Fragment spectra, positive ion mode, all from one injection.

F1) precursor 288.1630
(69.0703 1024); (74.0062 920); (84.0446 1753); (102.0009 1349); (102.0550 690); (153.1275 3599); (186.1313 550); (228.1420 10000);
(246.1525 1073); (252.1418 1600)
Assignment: Composition C14H26NO3S+; not identified further. RT 283 s.
Peaks:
- 252.1418 C14H22NOS+ loss of 2 H2O
- 246.1525 C12H24NO2S+ loss of C2H2O
- 228.1420 C12H22NOS+ loss of C2H4O2
- 186.1313 C10H20NS+
- 153.1275 C10H17O+
- 102.0550 C4H8NO2+
- 102.0009 C3H4NOS+
- 84.0446 C4H6NO+
- 74.0062 C2H4NS+
- 69.0703 C5H9+

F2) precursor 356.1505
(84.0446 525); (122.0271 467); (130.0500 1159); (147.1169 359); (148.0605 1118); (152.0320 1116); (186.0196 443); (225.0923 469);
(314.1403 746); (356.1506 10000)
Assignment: Ion C15H27NNaO5S+, likely [M+Na]+ of C15H27NO5S; structure open. This ion alone may not settle the call. RT 283 s.
Peaks:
- 356.1506 C15H27NNaO5S+ (precursor)
- 314.1403 C13H25NNaO4S+ loss of C2H2O
- 225.0923 C10H18NaO2S+
- 152.0320 C5H7NNaO3+
- 148.0605 C5H10NO4+
- 147.1169 C11H15+
- 130.0500 C5H8NO3+
- 122.0271 C3H8NO2S+
- 84.0446 C4H6NO+

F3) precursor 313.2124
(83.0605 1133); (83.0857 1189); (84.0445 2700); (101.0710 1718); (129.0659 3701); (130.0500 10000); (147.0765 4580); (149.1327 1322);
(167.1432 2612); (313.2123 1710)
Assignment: Composition C16H29N2O4+; not identified further. RT 274 s.
Peaks:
- 313.2123 C16H29N2O4+ (precursor)
- 167.1432 C11H19O+
- 149.1327 C11H17+
- 147.0765 C5H11N2O3+
- 130.0500 C5H8NO3+
- 129.0659 C5H9N2O2+
- 101.0710 C4H9N2O+
- 84.0445 C4H6NO+
- 83.0857 C6H11+
- 83.0605 C4H7N2+

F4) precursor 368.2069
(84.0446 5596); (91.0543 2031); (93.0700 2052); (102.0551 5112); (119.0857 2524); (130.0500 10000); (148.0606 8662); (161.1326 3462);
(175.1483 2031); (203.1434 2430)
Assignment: Ion C19H30NO6+, likely [M+H]+ of C19H29NO6; structure open. Likely class: Carboxylic acids and derivatives. RT 282 s.
Peaks:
- 203.1434 C14H19O+
- 175.1483 C13H19+
- 161.1326 C12H17+
- 148.0606 C5H10NO4+
- 130.0500 C5H8NO3+
- 119.0857 C9H11+
- 102.0551 C4H8NO2+
- 93.0700 C7H9+
- 91.0543 C7H7+
- 84.0446 C4H6NO+

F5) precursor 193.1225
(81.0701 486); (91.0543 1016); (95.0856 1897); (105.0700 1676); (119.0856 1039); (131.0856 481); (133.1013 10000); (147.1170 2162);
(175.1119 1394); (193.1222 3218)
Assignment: Composition C12H17O2+; not identified further. RT 282 s.
Peaks:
- 193.1222 C12H17O2+ (precursor)
- 175.1119 C12H15O+ loss of H2O
- 147.1170 C11H15+ loss of CH2O2
- 133.1013 C10H13+ loss of C2H4O2
- 131.0856 C10H11+ loss of C2H6O2
- 119.0856 C9H11+ loss of C3H6O2
- 105.0700 C8H9+ loss of C4H8O2
- 95.0856 C7H11+ loss of C5H6O2
- 91.0543 C7H7+
- 81.0701 C6H9+

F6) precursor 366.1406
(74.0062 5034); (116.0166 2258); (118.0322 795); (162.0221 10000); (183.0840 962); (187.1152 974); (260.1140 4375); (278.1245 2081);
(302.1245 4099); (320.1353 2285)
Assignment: Ion C15H28NO5S2+, likely [M+H]+ of C15H27NO5S2; structure open. RT 274 s.
Structure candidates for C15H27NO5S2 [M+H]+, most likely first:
- CC(=O)NC(CSSCCCCCCCCCC(=O)O)C(=O)O (in silico): 18%
- none of these: 82%
Peaks:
- 320.1353 C14H26NO3S2+ loss of CH2O2
- 302.1245 C14H24NO2S2+ loss of CH2O2 + H2O
- 278.1245 C12H24NO2S2+ loss of C3H4O3
- 260.1140 C12H22NOS2+
- 187.1152 C10H19OS+
- 183.0840 C10H15OS+
- 162.0221 C5H8NO3S+
- 118.0322 C4H8NOS+
- 116.0166 C4H6NOS+
- 74.0062 C2H4NS+

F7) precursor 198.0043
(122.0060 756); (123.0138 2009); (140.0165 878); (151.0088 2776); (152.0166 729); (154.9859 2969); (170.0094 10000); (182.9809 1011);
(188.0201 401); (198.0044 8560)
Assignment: Composition C8H8NOS2+; not identified further. RT 273 s.
Peaks:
- 198.0044 C8H8NOS2+ (precursor)
- 182.9809 C7H5NOS2+•
- 170.0094 C7H8NS2+ loss of CO
- 154.9859 C6H5NS2+•
- 152.0166 C7H6NOS+ loss of CH2S
- 151.0088 C7H5NOS+•
- 140.0165 C6H6NOS+ loss of C2H2S
- 123.0138 C6H5NS+•
- 122.0060 C6H4NS+ loss of C2H4OS

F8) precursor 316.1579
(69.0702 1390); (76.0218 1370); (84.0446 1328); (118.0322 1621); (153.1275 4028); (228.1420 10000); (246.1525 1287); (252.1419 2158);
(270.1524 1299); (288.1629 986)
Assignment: Composition C15H26NO4S+; not identified further. Likely class: Carboxylic acids and derivatives. RT 283 s.
Peaks:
- 288.1629 C14H26NO3S+ loss of CO
- 270.1524 C14H24NO2S+ loss of CH2O2
- 252.1419 C14H22NOS+ loss of CH2O2 + H2O
- 246.1525 C12H24NO2S+ loss of C3H2O2
- 228.1420 C12H22NOS+ loss of C3H4O3
- 153.1275 C10H17O+
- 118.0322 C4H8NOS+
- 84.0446 C4H6NO+
- 76.0218 C2H6NS+
- 69.0702 C5H9+

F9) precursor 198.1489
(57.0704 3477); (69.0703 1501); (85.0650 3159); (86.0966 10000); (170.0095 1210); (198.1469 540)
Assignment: Composition C11H20NO2+; not identified further. Likely class: Carboxylic acids and derivatives. RT 287 s.
Peaks:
- 198.1469 C11H20NO2+ (precursor)
- 86.0966 C5H12N+
- 85.0650 C5H9O+
- 69.0703 C5H9+
- 57.0704 C4H9+

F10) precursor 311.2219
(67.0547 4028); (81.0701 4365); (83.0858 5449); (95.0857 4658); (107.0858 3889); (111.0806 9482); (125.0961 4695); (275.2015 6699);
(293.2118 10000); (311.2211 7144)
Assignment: Composition C18H31O4+; not identified further. Likely class: Fatty Acyls. RT 285 s.
Peaks:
- 311.2211 C18H31O4+ (precursor)
- 293.2118 C18H29O3+ loss of H2O
- 275.2015 C18H27O2+ loss of 2 H2O
- 125.0961 C8H13O+
- 111.0806 C7H11O+
- 107.0858 C8H11+
- 95.0857 C7H11+
- 83.0858 C6H11+
- 81.0701 C6H9+
- 67.0547 C5H7+

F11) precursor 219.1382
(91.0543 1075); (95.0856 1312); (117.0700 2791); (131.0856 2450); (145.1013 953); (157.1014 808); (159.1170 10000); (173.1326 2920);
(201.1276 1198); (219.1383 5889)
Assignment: Composition C14H19O2+; not identified further. RT 281 s.
Peaks:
- 219.1383 C14H19O2+ (precursor)
- 201.1276 C14H17O+ loss of H2O
- 173.1326 C13H17+ loss of CH2O2
- 159.1170 C12H15+ loss of C2H4O2
- 157.1014 C12H13+ loss of C2H6O2
- 145.1013 C11H13+ loss of C3H6O2
- 131.0856 C10H11+ loss of C4H8O2
- 117.0700 C9H9+
- 95.0856 C7H11+
- 91.0543 C7H7+

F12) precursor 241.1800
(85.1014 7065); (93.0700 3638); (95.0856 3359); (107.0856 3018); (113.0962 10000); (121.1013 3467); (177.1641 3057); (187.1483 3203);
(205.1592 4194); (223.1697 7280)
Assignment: Composition C14H25O3+; not identified further. RT 277 s.
Peaks:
- 223.1697 C14H23O2+ loss of H2O
- 205.1592 C14H21O+ loss of 2 H2O
- 187.1483 C14H19+ loss of 3 H2O
- 177.1641 C13H21+ loss of CH2O2 + H2O
- 121.1013 C9H13+
- 113.0962 C7H13O+
- 107.0856 C8H11+
- 95.0856 C7H11+
- 93.0700 C7H9+
- 85.1014 C6H13+

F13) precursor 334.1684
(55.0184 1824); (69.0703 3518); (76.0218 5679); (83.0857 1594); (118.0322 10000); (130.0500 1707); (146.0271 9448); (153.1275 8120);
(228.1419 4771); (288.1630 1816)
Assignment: Ion C15H28NO5S+, likely [M+H]+ of C15H27NO5S; structure open. RT 282 s.
Structure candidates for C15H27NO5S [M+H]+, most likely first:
- CCCCCCCC(CC(=O)O)SCC(NC(C)=O)C(=O)O (in silico): 11%
- CCCCCCCC(O)CC(=O)SCC(NC(C)=O)C(=O)O (in silico): 4%
- none of these: 85%
Peaks:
- 288.1630 C14H26NO3S+ loss of CH2O2
- 228.1419 C12H22NOS+
- 153.1275 C10H17O+
- 146.0271 C5H8NO2S+
- 130.0500 C5H8NO3+
- 118.0322 C4H8NOS+
- 83.0857 C6H11+
- 76.0218 C2H6NS+
- 69.0703 C5H9+
- 55.0184 C3H3O+

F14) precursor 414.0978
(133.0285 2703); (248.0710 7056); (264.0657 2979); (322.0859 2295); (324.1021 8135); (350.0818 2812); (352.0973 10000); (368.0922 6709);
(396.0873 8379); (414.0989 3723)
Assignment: Composition C24H16NO6+; not identified further. RT 275 s.
Peaks:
- 414.0989 C24H16NO6+ (precursor)
- 396.0873 C24H14NO5+ loss of H2O
- 368.0922 C23H14NO4+ loss of CH2O2
- 352.0973 C23H14NO3+ loss of CH2O3
- 350.0818 C23H12NO3+ loss of CH2O2 + H2O
- 324.1021 C22H14NO2+ loss of C2H2O4
- 322.0859 C22H12NO2+ loss of C2H4O4
- 264.0657 C16H10NO3+
- 248.0710 C16H10NO2+
- 133.0285 C8H5O2+

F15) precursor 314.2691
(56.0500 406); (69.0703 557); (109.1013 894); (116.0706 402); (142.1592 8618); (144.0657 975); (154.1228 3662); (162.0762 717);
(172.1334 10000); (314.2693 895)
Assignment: Composition C18H36NO3+; not identified further. RT 279 s.
Peaks:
- 314.2693 C18H36NO3+ (precursor)
- 172.1334 C9H18NO2+
- 154.1228 C9H16NO+
- 144.0657 C6H10NO3+
- 142.1592 C9H20N+
- 116.0706 C5H10NO2+
- 109.1013 C8H13+
- 69.0703 C5H9+
- 56.0500 C3H6N+

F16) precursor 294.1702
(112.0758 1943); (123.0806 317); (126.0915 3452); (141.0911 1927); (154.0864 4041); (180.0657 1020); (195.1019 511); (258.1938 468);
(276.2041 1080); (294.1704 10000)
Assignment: Composition C16H24NO4+; not identified further. RT 277 s.
Peaks:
- 294.1704 C16H24NO4+ (precursor)
- 195.1019 C11H15O3+ loss of C5H9NO
- 180.0657 C9H10NO3+
- 154.0864 C8H12NO2+
- 141.0911 C8H13O2+
- 126.0915 C7H12NO+
- 123.0806 C8H11O+
- 112.0758 C6H10NO+

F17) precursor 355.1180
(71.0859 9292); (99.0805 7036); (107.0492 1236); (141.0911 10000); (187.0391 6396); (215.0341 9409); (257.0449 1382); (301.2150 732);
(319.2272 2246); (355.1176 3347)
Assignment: Ion C20H19O6+, likely [M+H]+ of C20H18O6; structure open. RT 277 s.
Peaks:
- 355.1176 C20H19O6+ (precursor)
- 257.0449 C14H9O5+ loss of C6H10O
- 215.0341 C12H7O4+
- 187.0391 C11H7O3+
- 141.0911 C8H13O2+
- 107.0492 C7H7O+
- 99.0805 C6H11O+
- 71.0859 C5H11+

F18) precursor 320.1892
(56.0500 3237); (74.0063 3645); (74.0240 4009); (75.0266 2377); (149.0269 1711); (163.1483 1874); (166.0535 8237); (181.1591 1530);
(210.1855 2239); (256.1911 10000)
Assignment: Ion C15H30NO4S+, likely [M+H]+ of C15H29NO4S; structure open. Likely class: Carboxylic acids and derivatives. RT 276 s.
Structure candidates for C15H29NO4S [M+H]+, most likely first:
- 2-(decanoylamino)-4-methylsulfinylbutanoic acid, CCCCCCCCCC(=O)NC(CCS(C)=O)C(=O)O (in silico): 12%
- none of these: 88%
Peaks:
- 256.1911 C14H26NO3+ loss of CH4OS
- 210.1855 C13H24NO+
- 181.1591 C12H21O+
- 166.0535 C5H12NO3S+
- 163.1483 C12H19+
- 149.0269 C5H9O3S+
- 75.0266 C3H7S+
- 74.0240 C2H4NO2+
- 74.0063 C2H4NS+
- 56.0500 C3H6N+

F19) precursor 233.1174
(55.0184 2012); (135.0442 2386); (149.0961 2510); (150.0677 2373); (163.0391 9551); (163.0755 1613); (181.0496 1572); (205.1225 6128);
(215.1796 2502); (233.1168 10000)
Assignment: Composition C14H17O3+; not identified further. RT 280 s.
Peaks:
- 233.1168 C14H17O3+ (precursor)
- 205.1225 C13H17O2+ loss of CO
- 163.0755 C10H11O2+ loss of C4H6O
- 163.0391 C9H7O3+ loss of C5H10
- 150.0677 C9H10O2+•
- 149.0961 C10H13O+ loss of C4H4O2
- 135.0442 C8H7O2+ loss of C6H10O
- 55.0184 C3H3O+

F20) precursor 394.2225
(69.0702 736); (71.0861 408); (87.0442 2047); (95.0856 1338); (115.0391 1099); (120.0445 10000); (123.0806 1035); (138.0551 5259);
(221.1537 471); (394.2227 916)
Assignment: Ion C21H32NO6+, likely [M+H]+ of C21H31NO6; structure open. RT 285 s.
Peaks:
- 394.2227 C21H32NO6+ (precursor)
- 221.1537 C14H21O2+
- 138.0551 C7H8NO2+
- 123.0806 C8H11O+
- 120.0445 C7H6NO+
- 115.0391 C5H7O3+
- 95.0856 C7H11+
- 87.0442 C4H7O2+
- 71.0861 C5H11+
- 69.0702 C5H9+

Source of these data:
Organism listed for the study: Bacteria
Mass spectrometer: Q Exactive
Run details: strain: JB182; treatment: iron added
Title: Cheese culture extracts 20190516
Accession: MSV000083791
